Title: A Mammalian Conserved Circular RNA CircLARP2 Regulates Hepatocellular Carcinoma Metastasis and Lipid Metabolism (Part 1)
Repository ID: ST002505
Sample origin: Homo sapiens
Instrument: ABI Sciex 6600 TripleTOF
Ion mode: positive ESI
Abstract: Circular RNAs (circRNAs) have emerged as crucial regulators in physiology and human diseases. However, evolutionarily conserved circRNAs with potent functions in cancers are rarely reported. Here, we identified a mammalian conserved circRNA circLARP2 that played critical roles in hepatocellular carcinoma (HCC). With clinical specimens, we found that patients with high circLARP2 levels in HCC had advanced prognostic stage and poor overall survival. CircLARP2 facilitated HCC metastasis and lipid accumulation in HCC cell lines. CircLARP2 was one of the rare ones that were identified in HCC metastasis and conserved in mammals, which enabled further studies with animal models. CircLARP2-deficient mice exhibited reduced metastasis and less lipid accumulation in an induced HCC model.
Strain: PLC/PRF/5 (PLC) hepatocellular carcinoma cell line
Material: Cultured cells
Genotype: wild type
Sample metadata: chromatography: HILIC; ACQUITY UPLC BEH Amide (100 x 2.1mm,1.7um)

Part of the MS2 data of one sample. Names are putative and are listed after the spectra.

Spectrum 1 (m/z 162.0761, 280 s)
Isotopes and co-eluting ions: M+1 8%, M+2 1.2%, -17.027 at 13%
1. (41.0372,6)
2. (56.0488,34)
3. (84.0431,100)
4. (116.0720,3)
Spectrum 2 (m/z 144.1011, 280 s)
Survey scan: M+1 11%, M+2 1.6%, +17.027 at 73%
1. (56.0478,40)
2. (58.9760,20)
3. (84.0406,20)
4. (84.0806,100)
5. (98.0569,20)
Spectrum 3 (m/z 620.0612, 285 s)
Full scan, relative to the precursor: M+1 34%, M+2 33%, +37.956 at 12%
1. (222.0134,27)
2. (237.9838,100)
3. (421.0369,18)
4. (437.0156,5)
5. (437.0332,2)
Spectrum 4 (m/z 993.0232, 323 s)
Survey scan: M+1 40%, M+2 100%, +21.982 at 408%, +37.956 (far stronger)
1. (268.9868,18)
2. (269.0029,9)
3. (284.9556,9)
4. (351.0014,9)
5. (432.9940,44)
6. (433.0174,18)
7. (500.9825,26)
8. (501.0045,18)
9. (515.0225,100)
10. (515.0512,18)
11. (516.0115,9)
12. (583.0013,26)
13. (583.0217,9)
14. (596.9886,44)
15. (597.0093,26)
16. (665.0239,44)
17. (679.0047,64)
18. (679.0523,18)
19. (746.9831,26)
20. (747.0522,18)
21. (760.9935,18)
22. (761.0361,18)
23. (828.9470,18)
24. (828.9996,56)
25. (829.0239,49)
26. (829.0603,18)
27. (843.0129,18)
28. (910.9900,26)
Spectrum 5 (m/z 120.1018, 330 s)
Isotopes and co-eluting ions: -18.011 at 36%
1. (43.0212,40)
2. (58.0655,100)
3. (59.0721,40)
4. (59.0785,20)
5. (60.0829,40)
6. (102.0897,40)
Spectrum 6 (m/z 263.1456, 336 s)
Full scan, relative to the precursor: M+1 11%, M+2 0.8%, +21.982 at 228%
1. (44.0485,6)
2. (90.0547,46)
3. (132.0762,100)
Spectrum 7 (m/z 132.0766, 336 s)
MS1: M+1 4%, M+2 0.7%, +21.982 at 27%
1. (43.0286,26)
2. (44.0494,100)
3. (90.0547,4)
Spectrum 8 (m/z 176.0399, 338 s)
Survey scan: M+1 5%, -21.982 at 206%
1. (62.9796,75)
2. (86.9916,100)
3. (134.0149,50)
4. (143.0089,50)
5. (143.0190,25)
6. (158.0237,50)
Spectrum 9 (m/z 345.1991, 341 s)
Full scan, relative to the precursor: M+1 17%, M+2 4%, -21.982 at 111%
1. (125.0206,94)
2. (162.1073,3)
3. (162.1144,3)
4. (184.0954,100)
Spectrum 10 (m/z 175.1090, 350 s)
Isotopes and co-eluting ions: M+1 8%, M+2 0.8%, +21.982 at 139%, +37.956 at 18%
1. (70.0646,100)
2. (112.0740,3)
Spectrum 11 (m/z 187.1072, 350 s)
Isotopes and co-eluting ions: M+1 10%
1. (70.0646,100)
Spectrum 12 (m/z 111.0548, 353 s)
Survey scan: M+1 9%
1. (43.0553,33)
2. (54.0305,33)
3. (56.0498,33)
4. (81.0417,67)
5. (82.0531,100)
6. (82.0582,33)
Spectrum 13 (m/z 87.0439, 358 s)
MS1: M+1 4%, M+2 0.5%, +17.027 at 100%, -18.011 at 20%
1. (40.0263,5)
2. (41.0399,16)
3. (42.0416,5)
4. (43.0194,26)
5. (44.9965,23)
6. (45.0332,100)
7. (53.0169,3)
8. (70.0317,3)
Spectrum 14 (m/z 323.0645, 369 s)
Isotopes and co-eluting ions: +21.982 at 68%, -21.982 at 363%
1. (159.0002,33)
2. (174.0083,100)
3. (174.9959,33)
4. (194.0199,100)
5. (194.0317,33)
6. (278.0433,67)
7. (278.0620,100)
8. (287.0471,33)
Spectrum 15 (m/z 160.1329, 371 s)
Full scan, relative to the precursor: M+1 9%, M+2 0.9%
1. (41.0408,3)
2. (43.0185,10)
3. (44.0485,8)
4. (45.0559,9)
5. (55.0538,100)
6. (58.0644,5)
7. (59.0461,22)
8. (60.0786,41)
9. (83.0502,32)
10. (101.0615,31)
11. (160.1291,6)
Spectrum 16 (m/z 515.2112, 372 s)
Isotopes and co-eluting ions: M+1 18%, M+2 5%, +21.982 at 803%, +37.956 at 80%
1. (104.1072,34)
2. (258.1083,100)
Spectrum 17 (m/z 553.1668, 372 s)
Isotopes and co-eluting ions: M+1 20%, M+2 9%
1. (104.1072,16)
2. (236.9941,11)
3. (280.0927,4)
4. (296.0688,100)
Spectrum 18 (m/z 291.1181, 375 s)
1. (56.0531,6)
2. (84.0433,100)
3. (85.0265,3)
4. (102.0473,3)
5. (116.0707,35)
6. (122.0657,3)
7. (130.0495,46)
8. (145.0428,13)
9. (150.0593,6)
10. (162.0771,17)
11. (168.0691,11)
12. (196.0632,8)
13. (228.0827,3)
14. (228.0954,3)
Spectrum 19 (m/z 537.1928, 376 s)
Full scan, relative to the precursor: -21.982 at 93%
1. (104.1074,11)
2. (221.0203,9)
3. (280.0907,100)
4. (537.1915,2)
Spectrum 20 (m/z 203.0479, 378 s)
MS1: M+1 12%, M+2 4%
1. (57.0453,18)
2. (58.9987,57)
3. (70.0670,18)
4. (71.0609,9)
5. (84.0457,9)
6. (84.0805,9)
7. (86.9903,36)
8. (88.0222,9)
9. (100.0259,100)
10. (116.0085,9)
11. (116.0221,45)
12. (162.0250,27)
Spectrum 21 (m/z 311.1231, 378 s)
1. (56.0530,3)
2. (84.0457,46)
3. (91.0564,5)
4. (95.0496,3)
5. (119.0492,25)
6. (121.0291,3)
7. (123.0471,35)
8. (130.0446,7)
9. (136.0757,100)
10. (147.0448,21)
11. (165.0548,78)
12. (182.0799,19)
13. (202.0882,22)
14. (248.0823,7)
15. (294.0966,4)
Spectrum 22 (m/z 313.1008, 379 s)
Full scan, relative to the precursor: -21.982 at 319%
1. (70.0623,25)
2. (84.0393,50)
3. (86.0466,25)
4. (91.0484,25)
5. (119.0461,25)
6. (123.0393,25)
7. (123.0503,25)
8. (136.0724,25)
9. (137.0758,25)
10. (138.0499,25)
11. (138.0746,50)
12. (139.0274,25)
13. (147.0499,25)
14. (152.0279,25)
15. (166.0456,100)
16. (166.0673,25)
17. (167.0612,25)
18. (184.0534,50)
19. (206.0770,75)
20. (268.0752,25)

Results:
1 (162.0761): Ion C6H12NO4+, likely [M+H]+ of C6H11NO4; structure open. Class: Carboxylic acids and derivatives.
Peak formulas, by exact mass: 41.0372 C3H5+; 56.0488 C3H6N+; 84.0431 C4H6NO+ (loss of C2H6O3)
Structure candidates for C6H11NO4 [M+H]+, most likely first: Glutamic acid gamma methyl ester, COC(=O)CCC(N)C(=O)O: 43%; methyl glutamate, COC(=O)C(N)CCC(=O)O: 6%; not listed: 51%
2 (144.1011): Ion formula C7H14NO2+; adduct and structure open.
Peak formulas, by exact mass: 84.0806 C5H10N+ (loss of C2H4O2)
3 (620.0612): No annotation.
4 (993.0232): No confident match or formula.
5 (120.1018): Ion formula C5H14NO2+; adduct and structure open.
Peak formulas, by exact mass: 58.0655 C3H8N+ (loss of C2H6O2)
Structure candidates for C5H13NO2 [M+H]+, most likely first: 1-hydroxy-2-(trimethylazaniumyl)ethanolate, C[N+](C)(C)CC([O-])O: 18%; not listed: 82%
6 (263.1456): Ion formula C8H19N6O4+; adduct and structure open. Class: Carboxylic acids and derivatives.
Peak formulas, by exact mass: 44.0485 C2H6N+; 90.0547 C3H8NO2+; 132.0762 C4H10N3O2+
7 (132.0766): Ion formula C4H10N3O2+; adduct and structure open.
Peak formulas, by exact mass: 44.0494 C2H6N+ (loss of C2H4N2O2); 90.0547 C3H8NO2+ (loss of CH2N2)
Structure candidates for C4H9N3O2 [M+H]+, most likely first: Creatine, CN(CC(=O)O)C(=N)N: 14%; not listed: 86%
8 (176.0399): Not annotated.
9 (345.1991): Ion formula C14H30N2NaO6+; adduct and structure open. This ion alone may not settle the call.
10 (175.1090): Ion C7H15N2O3+, likely [M+H]+ of C7H14N2O3; structure open. Class: Carboxylic acids and derivatives.
Peak formulas, by exact mass: 70.0646 C4H8N+
11 (187.1072): Ion formula C8H15N2O3+; adduct and structure open.
Peak formulas, by exact mass: 70.0646 C4H8N+
Structure candidates for C8H14N2O3 [M+H]+, most likely first: Alanyl-proline, CC(N)C(=O)N1CCCC1C(=O)O: 12%; Methyl prolylglycinate, COC(=O)CNC(=O)C1CCCN1: 6%; not listed: 82%
12 (111.0548): Ion C5H7N2O+, likely [M+H]+ of C5H6N2O; structure open. Class: Azoles.
Peak formulas, by exact mass: 43.0553 C3H7+ (loss of C2N2O); 56.0498 C3H6N+ (loss of C2HNO)
Structure candidates for C5H6N2O [M+H]+, most likely first: Imidazole-4-acetaldehyde, O=CCc1c[nH]cn1: 46%; not listed: 54%
13 (87.0439): Ion C4H7O2+, likely [M+H]+ of C4H6O2; structure open.
Peak formulas, by exact mass: 41.0399 C3H5+ (loss of CH2O2); 44.9965 CHO2+ (loss of C3H6); 45.0332 C2H5O+ (loss of C2H2O)
Structure candidates for C4H6O2 [M+H]+, most likely first: beta-Butyrolactone, CC1CC(=O)O1: 22%; Crotonic acid, CC=CC(=O)O: 7%; CC(=O)C(C)=O: 3%; Vinyl acetate, C=COC(C)=O: 3%; not listed: 65%
14 (323.0645): The ion is best explained as C15H13F2N2O2S+.
Peak formulas, by exact mass: 278.0433 C14H10F2NOS+ (loss of CH3NO); 278.0620 C14H13FNO2S+ (loss of CFN); 287.0471 C15H9F2N2S+ (loss of 2 H2O)
15 (160.1329): Putatively 5-Aminovaleric acid betaine (C8H18NO2, [M]+): C[N+](C)(C)CCCCC(=O)O. (Lipids and lipid-like molecules / Fatty Acyls).
Peak formulas, by exact mass: 43.0185 C2H3O+; 44.0485 C2H6N+; 55.0538 C4H7+; 58.0644 C3H8N+ dimethyliminium; 83.0502 C5H7O+ (loss of C3H11NO)
16 (515.2112): Ion formula C16H41N2O12P2+; adduct and structure open. Class: Glycerophospholipids.
Peak formulas, by exact mass: 104.1072 C5H14NO+; 258.1083 C8H21NO6P+
17 (553.1668): Ion formula C16H40KN2O12P2+; adduct and structure open. This ion alone may not settle the call.
Peak formulas, by exact mass: 104.1072 C5H14NO+
18 (291.1181): Ion C11H19N2O7+, likely [M+H]+ of C11H18N2O7; structure open. Class: Carboxylic acids and derivatives.
Peak formulas, by exact mass: 84.0433 C4H6NO+; 116.0707 C5H10NO2+; 130.0495 C5H8NO3+; 162.0771 C6H12NO4+
Structure candidates for C11H18N2O7 [M+H]+, most likely first: COC(=O)CCC(NC(=O)CCC(N)C(=O)O)C(=O)O (in silico): 21%; COC(=O)C(N)CCC(=O)NC(CCC(=O)O)C(=O)O: 3%; not listed: 76%
19 (537.1928): Ion formula C16H40N2NaO12P2+; adduct and structure open. Class: Glycerophospholipids.
Peak formulas, by exact mass: 104.1074 C5H14NO+; 280.0907 C8H20NNaO6P+; 537.1915 precursor
20 (203.0479): Ion formula C7H11N2O3S+; adduct and structure open.
Peak formulas, by exact mass: 57.0453 C2H5N2+; 71.0609 C3H7N2+; 84.0457 C4H6NO+; 84.0805 C5H10N+; 86.9903 C3H3OS+; 88.0222 C3H6NS+
21 (311.1231): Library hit: Glutamyltyrosine; C14H18N2O6; [M+H]+; NC(CCC(=O)NC(Cc1ccc(O)cc1)C(=O)O)C(=O)O. The isomer alpha-Glutamyl-Tyrosine (NC(CCC(=O)O)C(=O)NC(Cc1ccc(O)cc1)C(=O)O) fits about as well. (Organic acids and derivatives > Carboxylic acids and derivatives).
Peak formulas, by exact mass: 84.0457 C4H6NO+; 95.0496 C6H7O+; 119.0492 C8H7O+; 136.0757 C8H10NO+; 147.0448 C9H7O2+; 165.0548 C9H9O3+; 182.0799 C9H12NO3+; 294.0966 C14H16NO6+ (loss of NH3)
22 (313.1008): Ion C11H18N2NaO7+, likely [M+Na]+ of C11H18N2O7; structure open. Class: Carboxylic acids and derivatives. This ion alone may not settle the call.
Peak formulas, by exact mass: 123.0393 C2H7N2O4+; 136.0724 C6H11NNaO+; 138.0746 C4H12NO4+; 167.0612 C11H7N2+; 206.0770 C9H13NNaO3+
